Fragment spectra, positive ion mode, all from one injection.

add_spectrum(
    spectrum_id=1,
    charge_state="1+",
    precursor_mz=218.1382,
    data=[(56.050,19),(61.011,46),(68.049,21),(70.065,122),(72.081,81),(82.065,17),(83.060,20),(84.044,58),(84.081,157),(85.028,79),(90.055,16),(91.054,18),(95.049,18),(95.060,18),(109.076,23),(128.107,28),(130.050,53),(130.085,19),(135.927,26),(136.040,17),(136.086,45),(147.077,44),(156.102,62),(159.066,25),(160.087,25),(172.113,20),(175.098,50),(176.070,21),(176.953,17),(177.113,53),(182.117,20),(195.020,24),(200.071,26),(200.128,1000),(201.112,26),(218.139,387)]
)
Ion formula probably C10H20NO4+. Retention time: 240 s.
Peak formulas, by exact mass: 70.065: C4H8N+ (loss of C6H12O4) | 72.081: C4H10N+ (loss of C6H10O4) | 84.044: C4H6NO+ (loss of C6H14O3) | 84.081: C5H10N+ (loss of C5H10O4) | 85.028: C4H5O2+ (loss of C6H15NO2) | 130.050: C5H8NO3+ (loss of C5H12O) | 156.102: C8H14NO2+ (loss of C2H6O2) | 200.128: C10H18NO3+ (loss of H2O) | 218.139: precursor

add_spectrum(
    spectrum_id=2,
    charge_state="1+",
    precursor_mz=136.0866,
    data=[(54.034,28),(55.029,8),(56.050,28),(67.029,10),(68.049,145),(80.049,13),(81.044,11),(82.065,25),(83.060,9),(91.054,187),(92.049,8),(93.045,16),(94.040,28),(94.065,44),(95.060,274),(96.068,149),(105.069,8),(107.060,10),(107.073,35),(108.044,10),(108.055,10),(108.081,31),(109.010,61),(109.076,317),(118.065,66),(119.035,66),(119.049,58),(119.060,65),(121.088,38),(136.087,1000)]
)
Composition C7H10N3+; not identified further. Retention time: 243 s.
Peak formulas, by exact mass: 54.034: C3H4N+ (loss of C4H6N2) | 56.050: C3H6N+ (loss of C4H4N2) | 68.049: C4H6N+ (loss of C3H4N2) | 80.049: C5H6N+ (loss of C2H4N2) | 82.065: C5H8N+ (loss of C2H2N2) | 93.045: C5H5N2+ (loss of C2H5N) | 94.040: C4H4N3+ (loss of C3H6) | 94.065: C6H8N+ (loss of CH2N2) | 95.060: C5H7N2+ (loss of C2H3N) | 109.076: C6H9N2+ (loss of HCN) | 119.060: C7H7N2+ (loss of NH3) | 136.087: precursor

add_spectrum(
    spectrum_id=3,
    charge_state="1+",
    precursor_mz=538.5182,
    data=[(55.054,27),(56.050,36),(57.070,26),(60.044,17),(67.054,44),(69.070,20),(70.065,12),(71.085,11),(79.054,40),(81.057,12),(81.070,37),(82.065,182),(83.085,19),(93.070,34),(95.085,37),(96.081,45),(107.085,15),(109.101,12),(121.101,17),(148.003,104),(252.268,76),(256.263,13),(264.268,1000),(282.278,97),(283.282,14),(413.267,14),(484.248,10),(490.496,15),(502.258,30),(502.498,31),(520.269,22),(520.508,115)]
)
Head-group and chain ions give ceramide: Cer 18:1;O2/16:0, C34H67NO3, [M+H]+. Retention time: 244 s.
Peak formulas, by exact mass: 67.054: C5H7+ | 79.054: C6H7+ | 82.065: C5H8N+ | 96.081: C6H10N+ | 252.268: C17H34N+ | 264.268: C18H34N+ | 282.278: C18H36NO+ | 520.508: C34H66NO2+ (loss of H2O)

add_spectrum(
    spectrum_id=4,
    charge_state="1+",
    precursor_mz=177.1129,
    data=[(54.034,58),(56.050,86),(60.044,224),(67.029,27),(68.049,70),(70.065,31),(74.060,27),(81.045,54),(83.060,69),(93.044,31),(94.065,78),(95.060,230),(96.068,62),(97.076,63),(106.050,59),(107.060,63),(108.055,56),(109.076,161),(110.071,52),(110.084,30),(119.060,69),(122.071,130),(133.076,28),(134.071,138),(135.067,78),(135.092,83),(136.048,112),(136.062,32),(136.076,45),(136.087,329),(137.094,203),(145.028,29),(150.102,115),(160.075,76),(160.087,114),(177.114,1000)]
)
Composition C9H13N4+; not identified further. Retention time: 246 s.
Peak formulas, by exact mass: 54.034: C3H4N+ (loss of C6H9N3) | 56.050: C3H6N+ (loss of C6H7N3) | 67.029: C3H3N2+ (loss of C6H10N2) | 68.049: C4H6N+ (loss of C5H7N3) | 70.065: C4H8N+ (loss of C5H5N3) | 81.045: C4H5N2+ (loss of C5H8N2) | 83.060: C4H7N2+ (loss of C5H6N2) | 93.044: C5H5N2+ (loss of C4H8N2) | 94.065: C6H8N+ (loss of C3H5N3) | 95.060: C5H7N2+ (loss of C4H6N2) | 97.076: C5H9N2+ (loss of C4H4N2) | 107.060: C6H7N2+ (loss of C3H6N2) | 108.055: C5H6N3+ (loss of C4H7N) | 109.076: C6H9N2+ (loss of C3H4N2) | 110.071: C5H8N3+ (loss of C4H5N) | 119.060: C7H7N2+ (loss of C2H6N2) | 122.071: C6H8N3+ (loss of C3H5N) | 133.076: C8H9N2+ (loss of CH4N2) | 134.071: C7H8N3+ (loss of C2H5N) | 135.067: C6H7N4+ (loss of C3H6) | 135.092: C8H11N2+ (loss of CH2N2) | 136.087: C7H10N3+ (loss of C2H3N) | 137.094: C7H11N3+• | 150.102: C8H12N3+ (loss of HCN) | 160.087: C9H10N3+ (loss of NH3) | 177.114: precursor

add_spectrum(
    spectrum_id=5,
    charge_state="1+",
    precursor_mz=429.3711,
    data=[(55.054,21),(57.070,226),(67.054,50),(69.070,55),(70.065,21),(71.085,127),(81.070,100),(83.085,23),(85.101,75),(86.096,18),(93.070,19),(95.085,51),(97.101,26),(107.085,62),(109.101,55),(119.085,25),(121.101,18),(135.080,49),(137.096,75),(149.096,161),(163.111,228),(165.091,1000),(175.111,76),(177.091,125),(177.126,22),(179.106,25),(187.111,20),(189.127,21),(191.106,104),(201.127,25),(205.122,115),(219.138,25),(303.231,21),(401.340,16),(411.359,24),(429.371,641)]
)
Composition C29H49O2+; not identified further. Retention time: 247 s.
Candidates, with the chance of each: 0.12 Cc1c(C)c2c(c(C)c1O)C=CC(C)(CCCC(C)CCCC(C)CCCC(C)C)O2 as [M+H]+ | 0.09 Tocopherylquinone, CC1=C(C)C(=O)C(CCC(C)(O)CCCC(C)CCCC(C)CCCC(C)C)=C(C)C1=O as [M+H-H2O]+ | 0.04 Cc1c(C)c2c(c(C)c1O)CCC(C)(CCCC(C)CCCC(C)CCCC(C)(C)O)O2 as [M+H-H2O]+ | 0.03 13-hydroxy-alpha-tocopherol, Cc1c(C)c2c(c(C)c1O)CCC(C)(CCCC(C)CCCC(C)CCCC(C)CO)O2 as [M+H-H2O]+ | 0.72 something else
Peak formulas, by exact mass: 57.070: C4H9+ | 67.054: C5H7+ | 69.070: C5H9+ | 71.085: C5H11+ | 81.070: C6H9+ | 85.101: C6H13+ | 95.085: C7H11+ | 107.085: C8H11+ | 109.101: C8H13+ | 135.080: C9H11O+ | 137.096: C9H13O+ | 149.096: C10H13O+ | 163.111: C11H15O+ | 165.091: C10H13O2+ | 175.111: C12H15O+ | 177.091: C11H13O2+ | 191.106: C12H15O2+ | 205.122: C13H17O2+ | 429.371: precursor

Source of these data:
Sample origin: Mus musculus
Mass spectrometer: Q Exactive
This injection: time: 12 days; material: stomach tissue; health: uninfected; method: C8 reverse phase, positive ESI, Q Exactive Plus, ddMS2; stomach position: left
Title: Mice GIMap Stomach Positive
Accession: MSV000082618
